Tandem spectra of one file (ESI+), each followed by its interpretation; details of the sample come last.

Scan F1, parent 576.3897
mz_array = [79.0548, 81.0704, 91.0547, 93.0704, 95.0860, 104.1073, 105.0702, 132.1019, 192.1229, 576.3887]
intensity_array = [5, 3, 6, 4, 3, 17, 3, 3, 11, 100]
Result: Composition C33H54NO7+; not identified further. Confidence 0.99. Elutes at 618 s.
Annotated peaks: 79.0548 C6H7+ | 81.0704 C6H9+ | 91.0547 C7H7+ | 93.0704 C7H9+ | 95.0860 C7H11+ | 104.1073 C5H14NO+ | 105.0702 C8H9+ | 132.1019 C6H14NO2+ | 192.1229 C8H18NO4+ | 576.3887 C33H54NO7+ (precursor)

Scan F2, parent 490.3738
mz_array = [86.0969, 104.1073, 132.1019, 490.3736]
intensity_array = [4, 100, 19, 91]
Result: Composition C26H52NO7+; not identified further. Confidence 0.99. Elutes at 646 s.
Annotated peaks: 104.1073 C5H14NO+ | 132.1019 C6H14NO2+ | 490.3736 C26H52NO7+ (precursor)

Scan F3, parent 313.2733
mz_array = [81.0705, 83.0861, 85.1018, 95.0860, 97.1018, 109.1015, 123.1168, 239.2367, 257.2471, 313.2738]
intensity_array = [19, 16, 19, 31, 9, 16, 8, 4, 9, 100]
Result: Composition C19H37O3+; not identified further. Confidence 1.00. Elutes at 618 s.
Annotated peaks: 81.0705 C6H9+ | 83.0861 C6H11+ | 85.1018 C6H13+ | 95.0860 C7H11+ | 97.1018 C7H13+ | 109.1015 C8H13+ | 123.1168 C9H15+ (loss of C10H22O3) | 239.2367 C16H31O+ (loss of C3H6O2) | 257.2471 C16H33O2+ (loss of C3H4O) | 313.2738 C19H37O3+ (precursor)

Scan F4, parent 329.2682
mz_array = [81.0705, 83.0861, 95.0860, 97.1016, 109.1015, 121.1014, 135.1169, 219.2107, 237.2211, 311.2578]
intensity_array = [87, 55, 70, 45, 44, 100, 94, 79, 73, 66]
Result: Composition C19H37O4+; not identified further. Class: Glycerolipids. Confidence 1.00. Elutes at 604 s.
Annotated peaks: 81.0705 C6H9+ | 83.0861 C6H11+ | 95.0860 C7H11+ | 97.1016 C7H13+ | 109.1015 C8H13+ | 121.1014 C9H13+ | 135.1169 C10H15+ (loss of C9H22O4) | 219.2107 C16H27+ (loss of C3H10O4) | 237.2211 C16H29O+ (loss of C3H8O3) | 311.2578 C19H35O3+ (loss of H2O)

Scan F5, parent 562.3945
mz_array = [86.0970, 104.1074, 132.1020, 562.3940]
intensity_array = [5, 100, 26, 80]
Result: Formula C29H55NO9 ([M+H]+), rings plus double bonds: 3. No structure assigned. Elutes at 626 s.
Annotated peaks: 86.0970 C5H12N+ | 104.1074 C5H14NO+ | 132.1020 C6H14NO2+ | 562.3940 C29H56NO9+ (precursor)

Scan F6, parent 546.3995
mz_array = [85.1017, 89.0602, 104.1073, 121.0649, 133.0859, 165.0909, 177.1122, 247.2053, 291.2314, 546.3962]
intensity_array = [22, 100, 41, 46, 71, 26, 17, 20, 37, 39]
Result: Composition C29H56NO8+; not identified further. Class: Benzene and substituted derivatives. Confidence 1.00. Elutes at 639 s.
Annotated peaks: 85.1017 C6H13+ | 121.0649 C8H9O+ | 165.0909 C10H13O2+ | 247.2053 C17H27O+ | 291.2314 C19H31O2+ | 546.3962 C29H56NO8+ (precursor)

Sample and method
Source given for the study: environmental samples
Acquired on: Q Exactive
Preparation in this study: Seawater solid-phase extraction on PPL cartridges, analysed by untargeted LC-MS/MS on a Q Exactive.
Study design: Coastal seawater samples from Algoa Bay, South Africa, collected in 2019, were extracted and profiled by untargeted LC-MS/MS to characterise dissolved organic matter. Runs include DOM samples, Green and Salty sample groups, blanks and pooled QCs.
Sample: material: coastal sea water DOM; extract: PPL solid-phase extraction
Title: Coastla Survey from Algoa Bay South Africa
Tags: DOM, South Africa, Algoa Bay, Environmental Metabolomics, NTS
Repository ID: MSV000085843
